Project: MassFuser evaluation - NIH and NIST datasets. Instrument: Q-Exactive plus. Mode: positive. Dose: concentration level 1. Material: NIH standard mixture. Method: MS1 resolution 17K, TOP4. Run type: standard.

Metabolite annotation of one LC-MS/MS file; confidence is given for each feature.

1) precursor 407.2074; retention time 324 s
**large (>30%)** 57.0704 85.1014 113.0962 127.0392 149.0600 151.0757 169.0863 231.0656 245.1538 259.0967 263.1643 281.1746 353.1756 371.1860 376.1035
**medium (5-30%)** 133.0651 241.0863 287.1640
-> Likely formula C22H30O7 ([M+H]+, ion C22H31O7+). (p = 0.93).
Ranked candidates for C22H30O7 [M+H]+: Trichopsistide B, CCCCCCC1OC23CCC(O)C4(O)Oc5cc(C)oc(=O)c5C(CC1O2)C34, p=17%; none of these, p=83%
Assigned peaks: 371.1860: C22H27O5+; 353.1756: C22H25O4+; 287.1640: C18H23O3+; 281.1746: C16H25O4+; 263.1643: C16H23O3+; 259.0967: C15H15O4+; 245.1538: C16H21O2+; 231.0656: C13H11O4+; 169.0863: C9H13O3+; 151.0757: C9H11O2+; 149.0600: C9H9O2+; 133.0651: C9H9O+; 127.0392: C6H7O3+; 113.0962: C7H13O+; 85.1014: C6H13+; 57.0704: C4H9+

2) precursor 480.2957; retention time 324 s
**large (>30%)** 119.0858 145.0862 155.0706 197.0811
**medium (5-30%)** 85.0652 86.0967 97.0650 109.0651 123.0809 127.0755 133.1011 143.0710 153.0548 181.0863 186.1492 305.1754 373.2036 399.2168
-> Ion formula C26H42NO7+; adduct and structure open. (p = 0.96).
Assigned peaks: 399.2168: C24H31O5+; 305.1754: C18H25O4+; 197.0811: C10H13O4+; 186.1492: C10H20NO2+; 181.0863: C10H13O3+; 155.0706: C8H11O3+; 153.0548: C8H9O3+; 145.0862: C7H13O3+; 143.0710: C7H11O3+; 133.1011: C10H13+; 127.0755: C7H11O2+; 123.0809: C8H11O+; 119.0858: C9H11+; 109.0651: C7H9O+; 97.0650: C6H9O+; 85.0652: C5H9O+

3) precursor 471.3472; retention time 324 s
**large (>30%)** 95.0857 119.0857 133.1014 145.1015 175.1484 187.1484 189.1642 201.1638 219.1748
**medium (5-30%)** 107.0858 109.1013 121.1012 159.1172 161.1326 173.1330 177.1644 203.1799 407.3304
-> Ion formula C30H47O4+; adduct and structure open. Class: Prenol lipids. (p = 1.00).
Assigned peaks: 407.3304: C29H43O+; 219.1748: C15H23O+; 203.1799: C15H23+; 201.1638: C15H21+; 189.1642: C14H21+; 187.1484: C14H19+; 177.1644: C13H21+; 175.1484: C13H19+; 173.1330: C13H17+; 161.1326: C12H17+; 159.1172: C12H15+; 145.1015: C11H13+; 133.1014: C10H13+; 121.1012: C9H13+; 119.0857: C9H11+; 109.1013: C8H13+; 107.0858: C8H11+; 95.0857: C7H11+

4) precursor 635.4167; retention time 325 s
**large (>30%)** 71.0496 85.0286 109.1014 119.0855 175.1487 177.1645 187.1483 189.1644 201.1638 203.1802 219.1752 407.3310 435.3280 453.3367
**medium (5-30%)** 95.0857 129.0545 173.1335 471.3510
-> Likely formula C36H58O9 ([M+H]+, ion C36H59O9+). (p = 0.96).
Ranked candidates for C36H58O9 [M+H]+: CC1OC(OC2C(O)CC3(C)C(CCC4(C)C3CC=C3C5CC(C)(C)CCC5(C(=O)O)CCC34C)C2(C)CO)C(O)C(O)C1O (in silico), p=11%; none of these, p=89%
Assigned peaks: 453.3367: C30H45O3+; 407.3310: C29H43O+; 219.1752: C15H23O+; 203.1802: C15H23+; 201.1638: C15H21+; 189.1644: C14H21+; 187.1483: C14H19+; 177.1645: C13H21+; 175.1487: C13H19+; 173.1335: C13H17+; 129.0545: C6H9O3+; 119.0855: C9H11+; 109.1014: C8H13+; 95.0857: C7H11+; 85.0286: C4H5O2+; 71.0496: C4H7O+

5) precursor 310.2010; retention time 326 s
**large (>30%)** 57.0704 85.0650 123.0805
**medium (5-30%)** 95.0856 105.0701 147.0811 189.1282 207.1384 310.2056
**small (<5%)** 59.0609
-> Ion formula C17H28NO4+; adduct and structure open. This ion alone may not settle the call. (p = 0.94).
Assigned peaks: 207.1384: C13H19O2+; 189.1282: C13H17O+; 147.0811: C10H11O+; 123.0805: C8H11O+; 105.0701: C8H9+; 95.0856: C7H11+; 85.0650: C5H9O+; 57.0704: C4H9+
